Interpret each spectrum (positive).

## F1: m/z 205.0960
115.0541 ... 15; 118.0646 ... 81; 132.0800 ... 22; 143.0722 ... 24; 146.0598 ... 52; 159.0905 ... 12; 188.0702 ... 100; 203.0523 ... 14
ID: Tryptophan, C11H12N2O2, [M+H]+, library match (level 2). SMILES C(N)(Cc1c[nH]c2ccccc12)C(=O)O. Class: Organoheterocyclic compounds > Indoles and derivatives. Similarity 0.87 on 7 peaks. Retention time: 76 s.
Peaks:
- 188.0702 C11H10NO2+ (loss of NH3)
- 159.0905 C10H11N2+ tryptophan immonium
- 146.0598 C9H8NO+ (loss of C2H5NO)
- 143.0722 C10H9N+•
- 132.0800 C9H10N+ (loss of C2H3NO2)
- 118.0646 C8H8N+ (loss of C3H5NO2)
- 115.0541 C9H7+ (loss of C2H6N2O2)

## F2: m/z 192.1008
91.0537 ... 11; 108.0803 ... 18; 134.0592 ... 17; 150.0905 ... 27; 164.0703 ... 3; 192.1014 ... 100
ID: Composition C11H14NO2+; not identified further. Estimated probability 1.00. Retention time: 163 s.
Peaks:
- 192.1014 precursor
- 164.0703 C9H10NO2+ (loss of C2H4)
- 150.0905 C9H12NO+ (loss of C2H2O)
- 134.0592 C8H8NO+ (loss of C3H6O)
- 108.0803 C7H10N+ (loss of C4H4O2)
- 91.0537 C7H7+

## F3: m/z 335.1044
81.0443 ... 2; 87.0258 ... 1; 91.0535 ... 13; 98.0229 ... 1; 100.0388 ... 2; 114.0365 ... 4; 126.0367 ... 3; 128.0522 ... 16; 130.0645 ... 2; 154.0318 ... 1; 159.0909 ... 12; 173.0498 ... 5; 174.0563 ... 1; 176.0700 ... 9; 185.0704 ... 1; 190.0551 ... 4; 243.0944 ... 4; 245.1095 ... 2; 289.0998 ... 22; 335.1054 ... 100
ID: C16H18N2O4S, [M+H]+: Penicillin G or an isomer (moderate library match). CC1(C)SC2C(NC(=O)Cc3ccccc3)C(=O)N2C1C(=O)O. Belongs to Organic acids and derivatives > Carboxylic acids and derivatives. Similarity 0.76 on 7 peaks. Retention time: 229 s.
Peaks:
- 335.1054 precursor
- 289.0998 C15H17N2O2S+ (loss of CH2O2)
- 176.0700 C10H10NO2+
- 159.0909 C10H11N2+
- 128.0522 C6H10NS+
- 114.0365 C5H8NS+
- 91.0535 C7H7+
- 81.0443 C4H5N2+

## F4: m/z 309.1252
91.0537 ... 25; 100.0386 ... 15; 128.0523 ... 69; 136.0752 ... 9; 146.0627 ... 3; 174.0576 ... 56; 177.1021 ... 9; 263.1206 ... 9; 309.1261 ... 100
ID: Composition C15H21N2O3S+; not identified further. Estimated probability 1.00. Retention time: 293 s.
Peaks:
- 309.1261 precursor
- 263.1206 C14H19N2OS+ (loss of CH2O2)
- 177.1021 C10H13N2O+
- 174.0576 C7H12NO2S+
- 146.0627 C6H12NOS+
- 136.0752 C8H10NO+
- 128.0523 C6H10NS+
- 100.0386 C4H6NO2+
- 91.0537 C7H7+

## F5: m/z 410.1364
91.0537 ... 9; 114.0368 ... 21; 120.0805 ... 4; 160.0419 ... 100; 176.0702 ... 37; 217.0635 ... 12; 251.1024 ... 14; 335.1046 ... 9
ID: Ion C18H24N3O6S+, likely [M+H]+ of C18H23N3O6S; structure open. Likely class: Carboxylic acids and derivatives. Estimated probability 0.94. Retention time: 307 s.
Peaks:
- 335.1046 C16H19N2O4S+ (loss of C2H5NO2)
- 251.1024 C12H15N2O4+
- 176.0702 C10H10NO2+
- 160.0419 C6H10NO2S+
- 120.0805 C8H10N+
- 114.0368 C5H8NS+
- 91.0537 C7H7+
Chance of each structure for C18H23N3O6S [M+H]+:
- CC1(C)SC(C(NC(=O)Cc2ccccc2)C(=O)NCC(=O)O)NC1C(=O)O (in silico), p=0.22
- none of these, p=0.78

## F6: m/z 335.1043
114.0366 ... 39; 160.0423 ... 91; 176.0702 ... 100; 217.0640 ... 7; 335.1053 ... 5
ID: [M+H]+ of C16H18N2O4S: Penicillin G, CC1(C)SC2C(NC(=O)Cc3ccccc3)C(=O)N2C1C(=O)O, or an isomer much like it. Estimated probability 0.94. Retention time: 316 s.
Peaks:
- 335.1053 precursor
- 217.0640 C8H13N2O3S+
- 176.0702 C10H10NO2+
- 160.0423 C6H10NO2S+
- 114.0366 C5H8NS+
Chance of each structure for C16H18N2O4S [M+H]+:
- Penicillin G, CC1(C)SC2C(NC(=O)Cc3ccccc3)C(=O)N2C1C(=O)O, p=0.46
- none of these, p=0.54

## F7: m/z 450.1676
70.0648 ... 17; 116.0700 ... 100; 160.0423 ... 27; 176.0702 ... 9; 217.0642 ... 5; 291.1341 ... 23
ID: Ion C21H28N3O6S+, likely [M+H]+ of C21H27N3O6S; structure open. Likely class: Carboxylic acids and derivatives. Estimated probability 0.98. Retention time: 342 s.
Peaks:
- 176.0702 C10H10NO2+
- 160.0423 C6H10NO2S+
- 116.0700 C5H10NO2+
- 70.0648 C4H8N+
Chance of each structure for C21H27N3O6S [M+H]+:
- CC1(C)SC(C(NC(=O)Cc2ccccc2)C(=O)N2CCCC2C(=O)O)NC1C(=O)O (in silico), p=0.23
- none of these, p=0.77

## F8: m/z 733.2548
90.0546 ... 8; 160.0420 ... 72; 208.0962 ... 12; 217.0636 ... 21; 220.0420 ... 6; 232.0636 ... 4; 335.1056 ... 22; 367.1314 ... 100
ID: Composition C34H45N4O10S2+; not identified further. Likely class: Carboxylic acids and derivatives. Estimated probability 0.97. Retention time: 392 s.
Peaks:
- 232.0636 C9H14NO4S+
- 220.0420 C11H10NO2S+
- 208.0962 C11H14NO3+
- 160.0420 C6H10NO2S+
- 90.0546 C3H8NO2+

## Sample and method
Organism: Mus musculus
Acquired on: impact II
Preparation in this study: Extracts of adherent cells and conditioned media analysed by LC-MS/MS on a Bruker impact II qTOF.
Time: 3 h post exposure
Treatment: unexposed control
Material: cells
Strain: LA-4
Project: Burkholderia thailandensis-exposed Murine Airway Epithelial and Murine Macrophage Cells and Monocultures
